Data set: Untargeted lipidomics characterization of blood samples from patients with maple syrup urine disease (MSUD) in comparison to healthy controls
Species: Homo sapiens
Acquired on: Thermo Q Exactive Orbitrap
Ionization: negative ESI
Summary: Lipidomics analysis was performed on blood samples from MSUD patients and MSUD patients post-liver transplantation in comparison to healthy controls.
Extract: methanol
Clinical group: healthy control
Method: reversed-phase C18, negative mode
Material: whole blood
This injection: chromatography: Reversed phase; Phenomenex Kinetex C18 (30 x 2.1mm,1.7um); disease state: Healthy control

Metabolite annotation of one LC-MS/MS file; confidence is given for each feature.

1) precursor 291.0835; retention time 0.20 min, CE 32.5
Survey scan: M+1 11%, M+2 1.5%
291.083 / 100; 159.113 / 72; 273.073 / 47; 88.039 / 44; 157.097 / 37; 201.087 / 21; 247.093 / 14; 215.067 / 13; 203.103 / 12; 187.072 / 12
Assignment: [M-H]-, C10H16N2O8, O=C(O)CN(CCN(CC(=O)O)CC(=O)O)CC(=O)O, EDTA [level 2] Stereochemistry is not determined. Class: Organic acids and derivatives > Carboxylic acids and derivatives.

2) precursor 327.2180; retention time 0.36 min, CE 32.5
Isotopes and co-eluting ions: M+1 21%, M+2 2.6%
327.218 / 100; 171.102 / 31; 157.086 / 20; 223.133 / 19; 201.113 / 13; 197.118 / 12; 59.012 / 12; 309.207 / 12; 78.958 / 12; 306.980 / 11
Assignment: Likely formula C18H32O5 ([M-H]-, ion C18H31O5-). Confidence 0.98.

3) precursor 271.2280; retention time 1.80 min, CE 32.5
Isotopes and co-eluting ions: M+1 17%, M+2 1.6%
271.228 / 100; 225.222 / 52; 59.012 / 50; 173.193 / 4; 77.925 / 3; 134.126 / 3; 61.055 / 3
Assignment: The ion is C16H31O3-. Confidence 0.98.

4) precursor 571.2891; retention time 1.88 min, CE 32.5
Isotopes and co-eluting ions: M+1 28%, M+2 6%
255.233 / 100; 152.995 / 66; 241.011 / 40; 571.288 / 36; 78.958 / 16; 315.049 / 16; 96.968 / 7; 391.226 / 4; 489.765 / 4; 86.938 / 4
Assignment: Main product ions: 315.049 C9H16O10P-, 255.233 C16H31O2-, 241.011 C6H10O8P-, 152.995 C3H6O5P-. Level 3: LPI 16:0 | C25H49O12P | [M-H]-.

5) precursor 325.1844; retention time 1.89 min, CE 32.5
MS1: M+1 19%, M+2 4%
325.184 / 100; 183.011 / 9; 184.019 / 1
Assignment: Likely formula C18H30O3S ([M-H]-, ion C18H29O3S-). Likely class: Benzene and substituted derivatives. Confidence 0.99.
Structure candidates for C18H30O3S [M-H]-, most likely first: 4-dodecan-3-ylbenzenesulfonic acid, CCCCCCCCCC(CC)c1ccc(S(=O)(=O)O)cc1: 9%; 4-dodecan-6-ylbenzenesulfonic acid, CCCCCCC(CCCCC)c1ccc(S(=O)(=O)O)cc1: 9%; 4-dodecan-2-ylbenzenesulfonic acid, CCCCCCCCCCC(C)c1ccc(S(=O)(=O)O)cc1: 6%; Dodecylbenzenesulfonic acid, CCCCCCCCCCCCc1ccc(S(=O)(=O)O)cc1: 5%; something else: 71%

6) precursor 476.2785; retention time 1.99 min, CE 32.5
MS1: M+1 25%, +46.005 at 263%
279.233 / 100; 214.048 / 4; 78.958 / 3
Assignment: [M-H]- of LPE 18:2, C23H44NO7P (rule-based lipid annotation).

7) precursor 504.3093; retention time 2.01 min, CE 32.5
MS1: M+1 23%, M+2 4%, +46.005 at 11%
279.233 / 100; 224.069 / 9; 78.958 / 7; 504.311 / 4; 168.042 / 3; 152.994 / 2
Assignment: Fragment formulas: 279.233 C18H31O2-, 224.069 C7H15NO5P-. Likely formula C25H48NO7P ([M-H]-, ion C25H47NO7P-). Likely class: Glycerophospholipids. Confidence 0.99.
Structure candidates for C25H48NO7P [M-H]-, most likely first: CCCCCC=CCC=CCCCCCCCC(=O)OCC(O)COP(=O)(O)OCCN(C)C (in silico): 13%; CCCCCC=CCC=CCCCCCCCC(=O)OC(CO)COP(=O)(O)OCCN(C)C: 13%; something else: 74%

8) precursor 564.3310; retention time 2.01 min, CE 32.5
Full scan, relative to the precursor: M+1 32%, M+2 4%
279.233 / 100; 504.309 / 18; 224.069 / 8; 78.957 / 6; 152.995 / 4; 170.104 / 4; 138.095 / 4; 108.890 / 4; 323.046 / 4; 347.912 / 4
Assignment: Lipid: LPC 18:2 (C26H50NO7P, [M+HCOO]-).

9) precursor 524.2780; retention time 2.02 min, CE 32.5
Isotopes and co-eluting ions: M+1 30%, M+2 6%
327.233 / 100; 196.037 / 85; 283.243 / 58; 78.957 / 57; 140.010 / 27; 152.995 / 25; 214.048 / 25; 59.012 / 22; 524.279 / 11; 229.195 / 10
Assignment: Fragment formulas: 327.233 C22H31O2-, 196.037 C5H11NO5P-. lysophosphatidylethanolamine; LPE 22:6; C27H44NO7P; [M-H]-.

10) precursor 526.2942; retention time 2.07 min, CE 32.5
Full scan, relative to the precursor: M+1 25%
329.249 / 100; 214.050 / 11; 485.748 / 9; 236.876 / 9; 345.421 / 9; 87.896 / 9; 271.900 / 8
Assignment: LPE 22:5, C27H46NO7P, [M-H]-; lysophosphatidylethanolamine by its class-specific fragments. The chain is known only by its carbons and double bonds.

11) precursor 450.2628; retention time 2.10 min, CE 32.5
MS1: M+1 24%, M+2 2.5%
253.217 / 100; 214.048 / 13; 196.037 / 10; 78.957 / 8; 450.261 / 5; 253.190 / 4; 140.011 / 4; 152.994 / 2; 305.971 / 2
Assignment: Fragments: 253.217 C16H29O2-, 214.048 C5H13NO6P-, 140.011 C2H7NO4P-. Level 3: LPE 16:1 | C21H42NO7P | [M-H]-.

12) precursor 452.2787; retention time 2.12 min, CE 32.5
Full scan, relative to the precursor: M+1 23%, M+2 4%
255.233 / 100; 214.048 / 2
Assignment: LPE 16:0, C21H44NO7P, [M-H]-; lysophosphatidylethanolamine by its class-specific fragments. The spectrum gives chain length, not branching or attachment site.

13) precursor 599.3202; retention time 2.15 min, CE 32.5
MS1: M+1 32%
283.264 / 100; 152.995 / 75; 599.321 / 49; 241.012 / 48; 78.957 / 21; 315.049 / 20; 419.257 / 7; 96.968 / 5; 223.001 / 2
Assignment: [M-H]- of LPI 18:0, C27H53O12P (rule-based lipid annotation).

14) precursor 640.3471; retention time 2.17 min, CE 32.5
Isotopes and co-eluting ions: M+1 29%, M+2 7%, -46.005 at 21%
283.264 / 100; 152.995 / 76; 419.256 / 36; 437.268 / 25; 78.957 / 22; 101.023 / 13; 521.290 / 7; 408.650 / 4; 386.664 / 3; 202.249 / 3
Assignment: The ion is C29H55NO12P-. This ion alone may not settle the call. Confidence 0.91.

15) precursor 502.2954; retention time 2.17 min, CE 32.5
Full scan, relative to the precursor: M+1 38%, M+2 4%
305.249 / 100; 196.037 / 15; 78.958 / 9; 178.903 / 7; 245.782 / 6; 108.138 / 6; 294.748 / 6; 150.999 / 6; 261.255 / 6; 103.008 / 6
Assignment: Lipid: LPE 20:3 (C25H46NO7P, [M-H]-). The chain is known only by its carbons and double bonds.

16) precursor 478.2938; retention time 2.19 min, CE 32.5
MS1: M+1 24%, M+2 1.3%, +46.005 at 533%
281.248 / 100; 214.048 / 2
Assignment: lysophosphatidylethanolamine; LPE 18:1; C23H46NO7P; [M-H]-.

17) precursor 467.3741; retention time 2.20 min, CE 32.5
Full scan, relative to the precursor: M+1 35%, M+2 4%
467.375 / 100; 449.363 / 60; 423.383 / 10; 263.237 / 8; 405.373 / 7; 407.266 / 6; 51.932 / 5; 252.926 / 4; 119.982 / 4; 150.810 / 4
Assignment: Main product ions: 449.363 C28H49O4-, 423.383 C27H51O3-, 405.373 C27H49O2-, 263.237 C18H31O-. Likely formula C28H52O5 ([M-H]-, ion C28H51O5-). Confidence 0.98.

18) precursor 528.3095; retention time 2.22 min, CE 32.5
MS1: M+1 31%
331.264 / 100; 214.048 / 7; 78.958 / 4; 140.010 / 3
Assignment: Assigned ions: 331.264 C22H35O2-, 214.048 C5H13NO6P-. Lipid: LPE 22:4 (C27H48NO7P, [M-H]-).

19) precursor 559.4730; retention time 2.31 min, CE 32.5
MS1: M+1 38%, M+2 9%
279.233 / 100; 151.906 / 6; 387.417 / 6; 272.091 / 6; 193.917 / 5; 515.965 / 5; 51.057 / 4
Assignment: The ion is C36H63O4-. Confidence 0.93.

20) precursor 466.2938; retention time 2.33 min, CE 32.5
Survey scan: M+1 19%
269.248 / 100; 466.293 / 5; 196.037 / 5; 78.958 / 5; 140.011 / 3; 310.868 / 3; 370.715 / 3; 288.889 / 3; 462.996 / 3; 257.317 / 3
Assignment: Main product ions: 269.248 C17H33O2-, 196.037 C5H11NO5P-. Level 3: LPE 17:0 | C22H46NO7P | [M-H]-.

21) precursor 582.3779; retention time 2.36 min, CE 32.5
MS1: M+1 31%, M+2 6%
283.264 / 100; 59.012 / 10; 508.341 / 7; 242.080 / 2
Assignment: Lipid LPC 18:0 (C26H54NO7P, [M+CH3COO]-), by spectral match. Branching and the place of the chain on the backbone are not determined.

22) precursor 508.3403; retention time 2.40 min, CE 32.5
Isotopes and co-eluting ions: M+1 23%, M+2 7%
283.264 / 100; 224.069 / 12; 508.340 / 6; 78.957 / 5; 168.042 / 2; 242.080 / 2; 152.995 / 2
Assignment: Likely formula C25H52NO7P ([M-H]-, ion C25H51NO7P-). Likely class: Glycerophospholipids. Confidence 0.99.
Structure candidates for C25H52NO7P [M-H]-, most likely first: CCCCCCCCCCCCCCCCCC(=O)OCC(O)COP(=O)(O)OCCN(C)C: 47%; something else: 53%

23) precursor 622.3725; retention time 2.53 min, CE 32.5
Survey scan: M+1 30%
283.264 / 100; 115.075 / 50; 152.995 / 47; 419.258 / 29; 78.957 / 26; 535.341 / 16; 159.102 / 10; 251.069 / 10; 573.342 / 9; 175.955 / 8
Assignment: phosphatidylserine; PS 6:0_18:0; C30H58NO10P; [M-H]-.

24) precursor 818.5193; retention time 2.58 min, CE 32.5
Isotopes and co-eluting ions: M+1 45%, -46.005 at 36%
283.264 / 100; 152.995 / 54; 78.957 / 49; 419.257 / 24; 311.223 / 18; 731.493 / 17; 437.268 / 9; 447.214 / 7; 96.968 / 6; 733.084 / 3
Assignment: The ion is C42H77NO12P-. Likely class: Glycerophospholipids. Confidence 0.96.

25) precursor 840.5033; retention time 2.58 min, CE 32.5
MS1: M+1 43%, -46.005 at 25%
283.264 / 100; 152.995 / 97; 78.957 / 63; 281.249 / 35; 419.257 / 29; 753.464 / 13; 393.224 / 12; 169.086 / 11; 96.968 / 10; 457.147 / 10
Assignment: The ion is C42H76NNaO12P-. Likely class: Glycerophospholipids. This ion alone may not settle the call. Confidence 0.92.

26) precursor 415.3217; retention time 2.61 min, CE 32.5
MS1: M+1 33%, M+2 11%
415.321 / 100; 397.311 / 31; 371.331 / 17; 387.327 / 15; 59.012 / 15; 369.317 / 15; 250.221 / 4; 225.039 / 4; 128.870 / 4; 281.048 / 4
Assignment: The ion is C27H43O3-. Confidence 0.99.

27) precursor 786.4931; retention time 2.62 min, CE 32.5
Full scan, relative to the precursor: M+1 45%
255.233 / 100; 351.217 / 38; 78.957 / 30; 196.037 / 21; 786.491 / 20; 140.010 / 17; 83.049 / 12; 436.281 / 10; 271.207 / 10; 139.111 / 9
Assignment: Main product ions: 351.217 C20H31O5-, 255.233 C16H31O2-. Likely formula C41H74NO11P ([M-H]-, ion C41H73NO11P-). Confidence 0.97.

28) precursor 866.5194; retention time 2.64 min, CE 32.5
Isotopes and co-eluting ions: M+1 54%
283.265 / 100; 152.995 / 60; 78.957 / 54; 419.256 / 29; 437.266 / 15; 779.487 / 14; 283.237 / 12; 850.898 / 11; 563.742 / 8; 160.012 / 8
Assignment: Fragments: 437.266 C21H42O7P-, 419.256 C21H40O6P-, 283.265 C18H35O2-, 152.995 C3H6O5P-. The ion is C46H77NO12P-. Confidence 1.00.

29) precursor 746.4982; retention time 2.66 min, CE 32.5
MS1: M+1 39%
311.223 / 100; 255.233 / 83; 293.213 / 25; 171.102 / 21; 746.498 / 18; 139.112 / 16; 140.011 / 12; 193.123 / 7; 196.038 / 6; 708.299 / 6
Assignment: Likely formula C39H74NO10P ([M-H]-, ion C39H73NO10P-). Likely class: Glycerophospholipids. Confidence 0.99.

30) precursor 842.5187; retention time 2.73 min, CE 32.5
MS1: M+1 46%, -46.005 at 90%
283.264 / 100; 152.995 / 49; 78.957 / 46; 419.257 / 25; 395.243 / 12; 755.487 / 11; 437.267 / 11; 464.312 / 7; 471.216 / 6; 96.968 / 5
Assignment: The ion is C44H77NO12P-. Likely class: Glycerophospholipids. Confidence 0.98.

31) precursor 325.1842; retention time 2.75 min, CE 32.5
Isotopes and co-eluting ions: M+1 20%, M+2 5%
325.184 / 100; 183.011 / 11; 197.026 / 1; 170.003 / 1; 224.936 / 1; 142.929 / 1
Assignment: Likely formula C18H30O3S ([M-H]-, ion C18H29O3S-). Likely class: Benzene and substituted derivatives. Confidence 0.98.
Structure candidates for C18H30O3S [M-H]-, most likely first: Dodecylbenzenesulfonic acid, CCCCCCCCCCCCc1ccc(S(=O)(=O)O)cc1: 30%; 4-dodecan-3-ylbenzenesulfonic acid, CCCCCCCCCC(CC)c1ccc(S(=O)(=O)O)cc1: 16%; 2-dodecylbenzenesulfonic acid, CCCCCCCCCCCCc1ccccc1S(=O)(=O)O: 5%; 3-dodecylbenzenesulfonic acid, CCCCCCCCCCCCc1cccc(S(=O)(=O)O)c1: 4%; 4-(6-ethyldecyl)benzenesulfonic acid, CCCCC(CC)CCCCCc1ccc(S(=O)(=O)O)cc1: 3%; something else: 42%

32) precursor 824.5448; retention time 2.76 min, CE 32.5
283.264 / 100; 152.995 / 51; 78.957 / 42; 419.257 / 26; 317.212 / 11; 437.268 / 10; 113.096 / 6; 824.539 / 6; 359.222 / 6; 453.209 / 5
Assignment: [M-H]- of PS 39:4, C45H80NO10P. Confidence 0.93.

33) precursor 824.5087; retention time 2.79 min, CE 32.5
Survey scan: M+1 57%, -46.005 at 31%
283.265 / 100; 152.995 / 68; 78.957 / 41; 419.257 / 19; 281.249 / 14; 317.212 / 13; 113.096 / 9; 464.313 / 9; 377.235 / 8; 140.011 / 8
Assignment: The ion is C44H75NO11P-. Likely class: Glycerophospholipids. Confidence 0.95.

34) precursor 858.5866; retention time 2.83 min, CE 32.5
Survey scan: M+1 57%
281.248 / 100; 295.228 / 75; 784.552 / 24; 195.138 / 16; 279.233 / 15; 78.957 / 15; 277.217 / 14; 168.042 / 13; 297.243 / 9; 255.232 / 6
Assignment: Likely formula C44H82NO9P ([M+CH3COO]-, ion C46H85NO11P-). Confidence 0.92.

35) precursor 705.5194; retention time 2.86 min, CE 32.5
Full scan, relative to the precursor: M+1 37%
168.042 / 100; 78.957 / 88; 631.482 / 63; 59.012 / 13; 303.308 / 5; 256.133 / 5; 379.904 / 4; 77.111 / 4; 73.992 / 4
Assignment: Assigned ions: 631.482 C34H68N2O6P-, 168.042 C4H11NO4P-. The ion is C37H74N2O8P-. Likely class: Sphingolipids. Confidence 1.00.

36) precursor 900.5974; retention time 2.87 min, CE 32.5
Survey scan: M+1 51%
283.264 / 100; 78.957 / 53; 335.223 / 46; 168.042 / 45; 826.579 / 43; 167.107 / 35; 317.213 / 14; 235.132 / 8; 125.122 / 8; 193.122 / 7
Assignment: Fragment formulas: 335.223 C20H31O4-, 317.213 C20H29O3-, 283.264 C18H35O2-. [M+CH3COO]- of PC 38:4;O2, C46H84NO10P. Confidence 1.00.

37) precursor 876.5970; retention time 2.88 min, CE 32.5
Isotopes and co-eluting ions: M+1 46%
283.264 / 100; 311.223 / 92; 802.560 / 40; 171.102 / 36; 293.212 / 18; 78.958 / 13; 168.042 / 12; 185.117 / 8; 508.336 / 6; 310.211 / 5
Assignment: Assigned ions: 802.560 C43H81NO10P-, 311.223 C18H31O4-, 283.264 C18H35O2-. Likely formula C44H84NO10P ([M+CH3COO]-, ion C46H87NO12P-). Likely class: Glycerophospholipids. Confidence 0.93.

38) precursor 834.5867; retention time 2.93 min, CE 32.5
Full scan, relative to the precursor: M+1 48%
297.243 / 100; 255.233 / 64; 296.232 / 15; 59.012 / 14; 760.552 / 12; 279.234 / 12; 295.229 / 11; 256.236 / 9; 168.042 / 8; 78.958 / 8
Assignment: Main product ions: 297.243 C18H33O3-, 255.233 C16H31O2-. Likely formula C42H82NO9P ([M+CH3COO]-, ion C44H85NO11P-). Likely class: Glycerophospholipids. Confidence 0.96.
